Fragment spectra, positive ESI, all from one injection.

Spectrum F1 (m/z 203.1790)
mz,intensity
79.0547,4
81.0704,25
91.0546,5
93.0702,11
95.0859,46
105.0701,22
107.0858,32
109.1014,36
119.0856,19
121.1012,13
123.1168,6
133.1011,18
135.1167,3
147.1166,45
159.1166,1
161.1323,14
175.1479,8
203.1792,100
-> The ion is C15H23+. Estimated probability 1.00. Retention 3.6 min.
Assigned peaks: 79.0547 C6H7+ | 81.0704 C6H9+ | 91.0546 C7H7+ | 93.0702 C7H9+ | 95.0859 C7H11+ | 105.0701 C8H9+ (C7H14 lost) | 107.0858 C8H11+ (C7H12 lost) | 109.1014 C8H13+ (C7H10 lost) | 119.0856 C9H11+ (C6H12 lost) | 121.1012 C9H13+ (C6H10 lost) | 123.1168 C9H15+ (C6H8 lost) | 133.1011 C10H13+ (C5H10 lost) | 135.1167 C10H15+ (C5H8 lost) | 147.1166 C11H15+ (C4H8 lost) | 161.1323 C12H17+ (C3H6 lost) | 175.1479 C13H19+ (C2H4 lost) | 203.1792 C15H23+ precursor

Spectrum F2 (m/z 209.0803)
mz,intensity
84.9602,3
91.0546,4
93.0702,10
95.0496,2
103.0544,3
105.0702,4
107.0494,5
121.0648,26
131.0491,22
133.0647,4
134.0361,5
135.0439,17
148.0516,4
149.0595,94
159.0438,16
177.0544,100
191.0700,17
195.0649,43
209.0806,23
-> The ion is C11H13O4+. Estimated probability 1.00. Retention 3.6 min.
Assigned peaks: 91.0546 C7H7+ | 93.0702 C7H9+ | 107.0494 C7H7O+ | 121.0648 C8H9O+ (C3H4O3 lost) | 131.0491 C9H7O+ (C2H6O3 lost) | 133.0647 C9H9O+ (C2H4O3 lost) | 135.0439 C8H7O2+ (C3H6O2 lost) | 149.0595 C9H9O2+ (C2H4O2 lost) | 159.0438 C10H7O2+ (CH6O2 lost) | 177.0544 C10H9O3+ (CH4O lost) | 191.0700 C11H11O3+ (H2O lost) | 195.0649 C10H11O4+ (CH2 lost) | 209.0806 C11H13O4+ precursor

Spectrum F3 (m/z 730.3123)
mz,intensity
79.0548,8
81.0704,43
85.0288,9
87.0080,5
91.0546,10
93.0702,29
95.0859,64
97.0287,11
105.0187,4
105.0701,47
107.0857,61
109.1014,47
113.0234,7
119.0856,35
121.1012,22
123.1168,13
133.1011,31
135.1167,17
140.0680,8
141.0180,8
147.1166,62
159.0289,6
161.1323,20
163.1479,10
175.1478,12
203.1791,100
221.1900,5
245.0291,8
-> Best formula C30H48O19 as [M+NH4]+; not identified further. Retention 3.8 min.
Assigned peaks: 79.0548 C6H7+ | 81.0704 C6H9+ | 85.0288 C4H5O2+ | 87.0080 C3H3O3+ | 91.0546 C7H7+ | 93.0702 C7H9+ | 95.0859 C7H11+ | 97.0287 C5H5O2+ | 105.0187 C3H5O4+ | 105.0701 C8H9+ | 107.0857 C8H11+ | 109.1014 C8H13+ | 113.0234 C5H5O3+ | 119.0856 C9H11+ | 121.1012 C9H13+ | 123.1168 C9H15+ | 133.1011 C10H13+ | 135.1167 C10H15+ | 141.0180 C6H5O4+ | 147.1166 C11H15+ | 159.0289 C6H7O5+ | 161.1323 C12H17+ | 163.1479 C12H19+ | 175.1478 C13H19+ | 203.1791 C15H23+ | 221.1900 C15H25O+ | 245.0291 C9H9O8+

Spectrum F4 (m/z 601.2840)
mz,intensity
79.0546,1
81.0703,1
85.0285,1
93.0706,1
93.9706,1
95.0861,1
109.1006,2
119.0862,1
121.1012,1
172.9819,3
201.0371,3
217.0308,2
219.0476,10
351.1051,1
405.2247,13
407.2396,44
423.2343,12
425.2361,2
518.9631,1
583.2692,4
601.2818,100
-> Ion C27H46NaO13+, likely [M+Na]+ of C27H46O13; structure open. Estimated probability 0.96. Retention 3.7 min.
Assigned peaks: 201.0371 C6H10NaO6+ | 219.0476 C6H12NaO7+ | 405.2247 C21H34NaO6+ | 407.2396 C21H36NaO6+ | 423.2343 C21H36NaO7+ | 601.2818 C27H46NaO13+ precursor

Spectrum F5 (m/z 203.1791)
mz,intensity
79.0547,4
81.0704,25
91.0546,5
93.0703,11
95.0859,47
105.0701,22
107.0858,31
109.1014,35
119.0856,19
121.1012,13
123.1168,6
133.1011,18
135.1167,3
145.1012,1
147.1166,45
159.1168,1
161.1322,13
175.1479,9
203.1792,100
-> The ion is C15H23+. Estimated probability 1.00. Retention 3.7 min.
Assigned peaks: 79.0547 C6H7+ | 81.0704 C6H9+ | 91.0546 C7H7+ | 93.0703 C7H9+ | 95.0859 C7H11+ | 105.0701 C8H9+ (C7H14 lost) | 107.0858 C8H11+ (C7H12 lost) | 109.1014 C8H13+ (C7H10 lost) | 119.0856 C9H11+ (C6H12 lost) | 121.1012 C9H13+ (C6H10 lost) | 123.1168 C9H15+ (C6H8 lost) | 133.1011 C10H13+ (C5H10 lost) | 135.1167 C10H15+ (C5H8 lost) | 147.1166 C11H15+ (C4H8 lost) | 161.1322 C12H17+ (C3H6 lost) | 175.1479 C13H19+ (C2H4 lost) | 203.1792 C15H23+ precursor

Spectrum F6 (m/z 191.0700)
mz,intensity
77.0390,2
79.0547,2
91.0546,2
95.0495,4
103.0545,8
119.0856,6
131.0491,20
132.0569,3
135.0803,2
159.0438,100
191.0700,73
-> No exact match. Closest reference: Sinapyl alcohol, COc1cc(C=CCO)cc(OC)c1O ([M+H-H2O]+ 193.0859), shifted by -2.0157 (-H2). (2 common, 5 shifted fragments) Ion formula C11H11O3+. The formula is firmer than the structure. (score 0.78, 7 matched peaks) Co-elutes with F2, which gives this ion as a fragment: possibly formed in the source. Retention 3.6 min.
Assigned peaks: 77.0390 C6H5+ | 79.0547 C6H7+ | 91.0546 C7H7+ | 95.0495 C6H7O+ (C5H4O2 lost) | 103.0545 C8H7+ (C3H4O3 lost) | 119.0856 C9H11+ (C2O3 lost) | 131.0491 C9H7O+ (C2H4O2 lost) | 135.0803 C9H11O+ (C2O2 lost) | 159.0438 C10H7O2+ (CH4O lost) | 191.0700 C11H11O3+ precursor

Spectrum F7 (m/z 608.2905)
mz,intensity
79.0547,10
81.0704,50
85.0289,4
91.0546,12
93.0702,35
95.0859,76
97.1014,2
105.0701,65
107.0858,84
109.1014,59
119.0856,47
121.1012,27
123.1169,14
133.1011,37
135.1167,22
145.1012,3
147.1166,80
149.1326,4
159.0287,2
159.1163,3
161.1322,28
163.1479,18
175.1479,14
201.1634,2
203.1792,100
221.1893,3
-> Ion C27H46NO14+, likely [M+NH4]+ of C27H42O14; structure open. Estimated probability 0.98. Retention 3.8 min.
Assigned peaks: 79.0547 C6H7+ | 81.0704 C6H9+ | 85.0289 C4H5O2+ | 91.0546 C7H7+ | 93.0702 C7H9+ | 95.0859 C7H11+ | 105.0701 C8H9+ | 107.0858 C8H11+ | 109.1014 C8H13+ | 119.0856 C9H11+ | 121.1012 C9H13+ | 123.1169 C9H15+ | 133.1011 C10H13+ | 135.1167 C10H15+ | 147.1166 C11H15+ | 161.1322 C12H17+ | 163.1479 C12H19+ | 175.1479 C13H19+ | 203.1792 C15H23+

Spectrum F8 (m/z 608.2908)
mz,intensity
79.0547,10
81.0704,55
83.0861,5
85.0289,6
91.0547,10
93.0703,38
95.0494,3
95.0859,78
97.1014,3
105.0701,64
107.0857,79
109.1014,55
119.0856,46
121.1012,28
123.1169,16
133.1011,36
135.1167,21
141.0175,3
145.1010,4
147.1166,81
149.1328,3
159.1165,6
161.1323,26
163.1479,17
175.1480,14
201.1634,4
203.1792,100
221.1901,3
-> Ion C27H46NO14+, likely [M+NH4]+ of C27H42O14; structure open. Estimated probability 0.98. Retention 3.6 min.
Assigned peaks: 79.0547 C6H7+ | 81.0704 C6H9+ | 83.0861 C6H11+ | 85.0289 C4H5O2+ | 91.0547 C7H7+ | 93.0703 C7H9+ | 95.0859 C7H11+ | 105.0701 C8H9+ | 107.0857 C8H11+ | 109.1014 C8H13+ | 119.0856 C9H11+ | 121.1012 C9H13+ | 123.1169 C9H15+ | 133.1011 C10H13+ | 135.1167 C10H15+ | 145.1010 C11H13+ | 147.1166 C11H15+ | 159.1165 C12H15+ | 161.1323 C12H17+ | 163.1479 C12H19+ | 175.1480 C13H19+ | 201.1634 C15H21+ | 203.1792 C15H23+

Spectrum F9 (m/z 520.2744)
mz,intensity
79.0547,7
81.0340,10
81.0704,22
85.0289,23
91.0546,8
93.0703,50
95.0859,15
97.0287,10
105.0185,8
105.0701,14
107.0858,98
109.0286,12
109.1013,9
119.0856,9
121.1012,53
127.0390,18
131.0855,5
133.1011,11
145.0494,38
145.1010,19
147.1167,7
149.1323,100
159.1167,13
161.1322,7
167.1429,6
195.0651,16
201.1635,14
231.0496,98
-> Ion C24H42NO11+, likely [M+NH4]+ of C24H38O11; structure open. Estimated probability 1.00. Retention 3.6 min.
Assigned peaks: 79.0547 C6H7+ | 81.0340 C5H5O+ | 81.0704 C6H9+ | 85.0289 C4H5O2+ | 91.0546 C7H7+ | 93.0703 C7H9+ | 95.0859 C7H11+ | 97.0287 C5H5O2+ | 105.0185 C3H5O4+ | 105.0701 C8H9+ | 107.0858 C8H11+ | 109.0286 C6H5O2+ | 109.1013 C8H13+ | 119.0856 C9H11+ | 121.1012 C9H13+ | 127.0390 C6H7O3+ | 131.0855 C10H11+ | 133.1011 C10H13+ | 145.0494 C6H9O4+ | 145.1010 C11H13+ | 147.1167 C11H15+ | 149.1323 C11H17+ | 159.1167 C12H15+ | 161.1322 C12H17+ | 167.1429 C11H19O+ | 195.0651 C10H11O4+ | 201.1635 C15H21+ | 231.0496 C9H11O7+

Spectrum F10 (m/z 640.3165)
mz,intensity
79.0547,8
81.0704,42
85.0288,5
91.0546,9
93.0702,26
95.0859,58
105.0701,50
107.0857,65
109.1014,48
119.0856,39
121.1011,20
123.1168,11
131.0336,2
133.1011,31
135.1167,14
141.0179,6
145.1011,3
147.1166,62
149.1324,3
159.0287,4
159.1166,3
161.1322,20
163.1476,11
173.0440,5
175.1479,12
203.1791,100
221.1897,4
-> Ion C28H50NO15+, likely [M+NH4]+ of C28H46O15; structure open. This ion alone may not settle the call. Estimated probability 0.72. Retention 3.8 min.
Assigned peaks: 79.0547 C6H7+ | 81.0704 C6H9+ | 85.0288 C4H5O2+ | 91.0546 C7H7+ | 93.0702 C7H9+ | 95.0859 C7H11+ | 105.0701 C8H9+ | 107.0857 C8H11+ | 109.1014 C8H13+ | 119.0856 C9H11+ | 121.1011 C9H13+ | 123.1168 C9H15+ | 133.1011 C10H13+ | 135.1167 C10H15+ | 141.0179 C6H5O4+ | 147.1166 C11H15+ | 161.1322 C12H17+ | 163.1476 C12H19+ | 173.0440 C7H9O5+ | 175.1479 C13H19+ | 203.1791 C15H23+

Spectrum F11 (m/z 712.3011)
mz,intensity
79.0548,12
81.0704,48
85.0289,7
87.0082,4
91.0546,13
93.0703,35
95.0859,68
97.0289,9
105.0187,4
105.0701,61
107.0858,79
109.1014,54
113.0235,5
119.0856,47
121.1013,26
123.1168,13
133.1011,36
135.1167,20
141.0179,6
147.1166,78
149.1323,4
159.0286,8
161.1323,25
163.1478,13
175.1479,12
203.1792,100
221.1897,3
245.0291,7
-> Level 4: C30H46O18 | [M+NH4]+. Retention 3.7 min.
Assigned peaks: 79.0548 C6H7+ | 81.0704 C6H9+ | 85.0289 C4H5O2+ | 87.0082 C3H3O3+ | 91.0546 C7H7+ | 93.0703 C7H9+ | 95.0859 C7H11+ | 97.0289 C5H5O2+ | 105.0187 C3H5O4+ | 105.0701 C8H9+ | 107.0858 C8H11+ | 109.1014 C8H13+ | 113.0235 C5H5O3+ | 119.0856 C9H11+ | 121.1013 C9H13+ | 123.1168 C9H15+ | 133.1011 C10H13+ | 135.1167 C10H15+ | 141.0179 C6H5O4+ | 147.1166 C11H15+ | 149.1323 C11H17+ | 159.0286 C6H7O5+ | 161.1323 C12H17+ | 163.1478 C12H19+ | 175.1479 C13H19+ | 203.1792 C15H23+ | 245.0291 C9H9O8+

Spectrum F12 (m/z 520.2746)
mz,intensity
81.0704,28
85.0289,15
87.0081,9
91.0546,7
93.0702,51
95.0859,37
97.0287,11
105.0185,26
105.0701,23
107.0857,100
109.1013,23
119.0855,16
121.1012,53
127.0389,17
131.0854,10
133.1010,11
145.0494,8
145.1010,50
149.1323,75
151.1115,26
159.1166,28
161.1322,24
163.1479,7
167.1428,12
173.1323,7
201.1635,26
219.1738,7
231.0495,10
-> Ion C24H42NO11+, likely [M+NH4]+ of C24H38O11; structure open. Estimated probability 0.99. Retention 3.8 min.
Assigned peaks: 81.0704 C6H9+ | 85.0289 C4H5O2+ | 87.0081 C3H3O3+ | 91.0546 C7H7+ | 93.0702 C7H9+ | 95.0859 C7H11+ | 97.0287 C5H5O2+ | 105.0185 C3H5O4+ | 105.0701 C8H9+ | 107.0857 C8H11+ | 109.1013 C8H13+ | 119.0855 C9H11+ | 121.1012 C9H13+ | 127.0389 C6H7O3+ | 131.0854 C10H11+ | 133.1010 C10H13+ | 145.0494 C6H9O4+ | 145.1010 C11H13+ | 149.1323 C11H17+ | 151.1115 C10H15O+ | 159.1166 C12H15+ | 161.1322 C12H17+ | 163.1479 C12H19+ | 167.1428 C11H19O+ | 173.1323 C13H17+ | 201.1635 C15H21+ | 219.1738 C15H23O+ | 231.0495 C9H11O7+

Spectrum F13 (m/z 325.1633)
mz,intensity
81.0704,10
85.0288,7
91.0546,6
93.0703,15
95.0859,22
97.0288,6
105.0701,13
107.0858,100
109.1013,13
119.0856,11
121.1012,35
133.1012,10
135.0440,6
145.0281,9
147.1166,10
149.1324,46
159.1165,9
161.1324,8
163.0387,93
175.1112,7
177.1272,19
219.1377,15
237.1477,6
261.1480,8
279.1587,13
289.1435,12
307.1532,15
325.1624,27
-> The ion is C17H25O6+. This ion alone may not settle the call. Estimated probability 0.91. Retention 3.6 min.
Assigned peaks: 81.0704 C6H9+ | 85.0288 C4H5O2+ | 91.0546 C7H7+ | 93.0703 C7H9+ | 95.0859 C7H11+ | 97.0288 C5H5O2+ | 105.0701 C8H9+ | 107.0858 C8H11+ | 109.1013 C8H13+ | 119.0856 C9H11+ | 121.1012 C9H13+ | 133.1012 C10H13+ | 135.0440 C8H7O2+ | 145.0281 C9H5O2+ | 147.1166 C11H15+ | 149.1324 C11H17+ | 159.1165 C12H15+ | 161.1324 C12H17+ | 163.0387 C9H7O3+ | 175.1112 C12H15O+ | 177.1272 C12H17O+ | 219.1377 C14H19O2+ | 261.1480 C16H21O3+ (CH2O2 + H2O lost) | 279.1587 C16H23O4+ (CH2O2 lost) | 289.1435 C17H21O4+ (2 H2O lost) | 307.1532 C17H23O5+ (H2O lost) | 325.1624 C17H25O6+ precursor

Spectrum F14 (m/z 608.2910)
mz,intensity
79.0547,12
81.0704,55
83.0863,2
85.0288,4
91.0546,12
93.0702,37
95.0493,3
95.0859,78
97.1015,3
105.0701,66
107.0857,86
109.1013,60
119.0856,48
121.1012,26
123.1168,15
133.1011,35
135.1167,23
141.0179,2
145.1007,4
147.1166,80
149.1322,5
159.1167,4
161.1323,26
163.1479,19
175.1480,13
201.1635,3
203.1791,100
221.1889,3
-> Ion C27H46NO14+, likely [M+NH4]+ of C27H42O14; structure open. Estimated probability 0.98. Retention 3.7 min.
Assigned peaks: 79.0547 C6H7+ | 81.0704 C6H9+ | 85.0288 C4H5O2+ | 91.0546 C7H7+ | 93.0702 C7H9+ | 95.0859 C7H11+ | 105.0701 C8H9+ | 107.0857 C8H11+ | 109.1013 C8H13+ | 119.0856 C9H11+ | 121.1012 C9H13+ | 123.1168 C9H15+ | 133.1011 C10H13+ | 135.1167 C10H15+ | 145.1007 C11H13+ | 147.1166 C11H15+ | 149.1322 C11H17+ | 159.1167 C12H15+ | 161.1323 C12H17+ | 163.1479 C12H19+ | 175.1480 C13H19+ | 203.1791 C15H23+

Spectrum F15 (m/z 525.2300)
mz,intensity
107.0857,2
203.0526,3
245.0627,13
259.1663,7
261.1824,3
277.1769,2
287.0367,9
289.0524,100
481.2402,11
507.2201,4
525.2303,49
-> Ion C24H38NaO11+, likely [M+Na]+ of C24H38O11; structure open. Estimated probability 0.95. Retention 3.8 min.
Assigned peaks: 245.0627 C8H14NaO7+ | 259.1663 C15H24NaO2+ | 287.0367 C9H12NaO9+ | 289.0524 C9H14NaO9+ | 481.2402 C23H38NaO9+ (CO2 lost) | 507.2201 C24H36NaO10+ (H2O lost) | 525.2303 C24H38NaO11+ precursor

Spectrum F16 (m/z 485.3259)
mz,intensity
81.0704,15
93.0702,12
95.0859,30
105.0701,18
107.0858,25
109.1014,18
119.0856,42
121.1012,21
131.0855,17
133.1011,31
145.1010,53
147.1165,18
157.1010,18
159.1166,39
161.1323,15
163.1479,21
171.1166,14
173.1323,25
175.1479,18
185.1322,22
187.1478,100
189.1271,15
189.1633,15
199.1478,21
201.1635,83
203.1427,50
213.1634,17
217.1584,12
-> Ion C30H45O5+, likely [M+H]+ of C30H44O5; structure open. Class: Prenol lipids. Estimated probability 0.88. Retention 3.8 min.
Assigned peaks: 81.0704 C6H9+ | 93.0702 C7H9+ | 95.0859 C7H11+ | 105.0701 C8H9+ | 107.0858 C8H11+ | 109.1014 C8H13+ | 119.0856 C9H11+ | 121.1012 C9H13+ | 131.0855 C10H11+ | 133.1011 C10H13+ | 145.1010 C11H13+ | 147.1165 C11H15+ | 157.1010 C12H13+ | 159.1166 C12H15+ | 161.1323 C12H17+ | 163.1479 C12H19+ | 171.1166 C13H15+ | 173.1323 C13H17+ | 175.1479 C13H19+ | 185.1322 C14H17+ | 187.1478 C14H19+ | 189.1271 C13H17O+ | 189.1633 C14H21+ | 199.1478 C15H19+ | 201.1635 C15H21+ | 203.1427 C14H19O+ | 213.1634 C16H21+ | 217.1584 C15H21O+

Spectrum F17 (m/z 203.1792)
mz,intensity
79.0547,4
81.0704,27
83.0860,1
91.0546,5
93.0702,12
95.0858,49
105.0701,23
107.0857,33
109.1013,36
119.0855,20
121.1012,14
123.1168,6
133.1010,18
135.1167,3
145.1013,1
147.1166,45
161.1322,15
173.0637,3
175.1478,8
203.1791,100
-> The ion is C15H23+. Estimated probability 1.00. Retention 3.8 min.
Assigned peaks: 79.0547 C6H7+ | 81.0704 C6H9+ | 91.0546 C7H7+ | 93.0702 C7H9+ | 95.0858 C7H11+ | 105.0701 C8H9+ (C7H14 lost) | 107.0857 C8H11+ (C7H12 lost) | 109.1013 C8H13+ (C7H10 lost) | 119.0855 C9H11+ (C6H12 lost) | 121.1012 C9H13+ (C6H10 lost) | 123.1168 C9H15+ (C6H8 lost) | 133.1010 C10H13+ (C5H10 lost) | 135.1167 C10H15+ (C5H8 lost) | 147.1166 C11H15+ (C4H8 lost) | 161.1322 C12H17+ (C3H6 lost) | 175.1478 C13H19+ (C2H4 lost) | 203.1791 C15H23+ precursor

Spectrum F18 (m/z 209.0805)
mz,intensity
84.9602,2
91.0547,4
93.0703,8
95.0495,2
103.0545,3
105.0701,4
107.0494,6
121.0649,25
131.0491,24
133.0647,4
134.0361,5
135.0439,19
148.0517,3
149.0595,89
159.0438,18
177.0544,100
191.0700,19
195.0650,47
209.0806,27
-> The ion is C11H13O4+. Estimated probability 1.00. Retention 3.8 min.
Assigned peaks: 91.0547 C7H7+ | 93.0703 C7H9+ | 105.0701 C8H9+ | 107.0494 C7H7O+ | 121.0649 C8H9O+ (C3H4O3 lost) | 131.0491 C9H7O+ (C2H6O3 lost) | 133.0647 C9H9O+ (C2H4O3 lost) | 135.0439 C8H7O2+ (C3H6O2 lost) | 149.0595 C9H9O2+ (C2H4O2 lost) | 159.0438 C10H7O2+ (CH6O2 lost) | 177.0544 C10H9O3+ (CH4O lost) | 191.0700 C11H11O3+ (H2O lost) | 195.0650 C10H11O4+ (CH2 lost) | 209.0806 C11H13O4+ precursor

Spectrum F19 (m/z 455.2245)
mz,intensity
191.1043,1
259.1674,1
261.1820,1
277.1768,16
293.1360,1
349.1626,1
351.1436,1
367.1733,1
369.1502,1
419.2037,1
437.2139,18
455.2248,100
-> Ion C21H36NaO9+, likely [M+Na]+ of C21H36O9; structure open. Estimated probability 0.98. Retention 3.6 min.
Assigned peaks: 259.1674 C15H24NaO2+ | 261.1820 C15H26NaO2+ | 277.1768 C15H26NaO3+ | 293.1360 C14H22NaO5+ | 367.1733 C17H28NaO7+ (C4H8O2 lost) | 437.2139 C21H34NaO8+ (H2O lost) | 455.2248 C21H36NaO9+ precursor

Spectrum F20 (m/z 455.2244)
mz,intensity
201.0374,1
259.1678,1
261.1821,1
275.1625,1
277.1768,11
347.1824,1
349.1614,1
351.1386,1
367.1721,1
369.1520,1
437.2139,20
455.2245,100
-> Ion C21H36NaO9+, likely [M+Na]+ of C21H36O9; structure open. Estimated probability 0.99. Retention 3.7 min.
Assigned peaks: 261.1821 C15H26NaO2+ | 277.1768 C15H26NaO3+ | 349.1614 C17H26NaO6+ | 367.1721 C17H28NaO7+ (C4H8O2 lost) | 369.1520 C16H26NaO8+ (C5H10O lost) | 437.2139 C21H34NaO8+ (H2O lost) | 455.2245 C21H36NaO9+ precursor

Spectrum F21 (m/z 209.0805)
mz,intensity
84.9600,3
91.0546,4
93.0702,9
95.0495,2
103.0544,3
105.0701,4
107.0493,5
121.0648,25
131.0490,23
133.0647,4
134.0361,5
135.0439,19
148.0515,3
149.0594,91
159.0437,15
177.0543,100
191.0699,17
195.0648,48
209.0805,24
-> The ion is C11H13O4+. Estimated probability 1.00. Retention 3.7 min.
Assigned peaks: 91.0546 C7H7+ | 93.0702 C7H9+ | 107.0493 C7H7O+ | 121.0648 C8H9O+ (C3H4O3 lost) | 131.0490 C9H7O+ (C2H6O3 lost) | 133.0647 C9H9O+ (C2H4O3 lost) | 135.0439 C8H7O2+ (C3H6O2 lost) | 149.0594 C9H9O2+ (C2H4O2 lost) | 159.0437 C10H7O2+ (CH6O2 lost) | 177.0543 C10H9O3+ (CH4O lost) | 191.0699 C11H11O3+ (H2O lost) | 195.0648 C10H11O4+ (CH2 lost) | 209.0805 C11H13O4+ precursor

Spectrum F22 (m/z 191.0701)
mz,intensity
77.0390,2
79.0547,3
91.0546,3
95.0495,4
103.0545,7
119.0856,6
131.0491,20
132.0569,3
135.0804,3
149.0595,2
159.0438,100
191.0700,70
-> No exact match. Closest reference: Sinapyl alcohol, COc1cc(C=CCO)cc(OC)c1O ([M+H-H2O]+ 193.0859), shifted by -2.0157 (-H2). (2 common, 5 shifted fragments) Ion formula C11H11O3+. Treat the relationship as a lead only. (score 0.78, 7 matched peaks) May be an in-source fragment of F21. Retention 3.7 min.
Assigned peaks: 77.0390 C6H5+ | 79.0547 C6H7+ | 91.0546 C7H7+ | 95.0495 C6H7O+ (C5H4O2 lost) | 103.0545 C8H7+ (C3H4O3 lost) | 119.0856 C9H11+ (C2O3 lost) | 131.0491 C9H7O+ (C2H4O2 lost) | 135.0804 C9H11O+ (C2O2 lost) | 149.0595 C9H9O2+ (C2H2O lost) | 159.0438 C10H7O2+ (CH4O lost) | 191.0700 C11H11O3+ precursor

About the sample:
Organism: Stachytarpheta cayennensis
MS platform: Q Exactive
This injection: extract: methanol-water (4:1); method: C18 reverse phase, positive mode, Q Exactive; material: plant; latitude and longitude as deposited: 21.59 N, 157.96 W
Study: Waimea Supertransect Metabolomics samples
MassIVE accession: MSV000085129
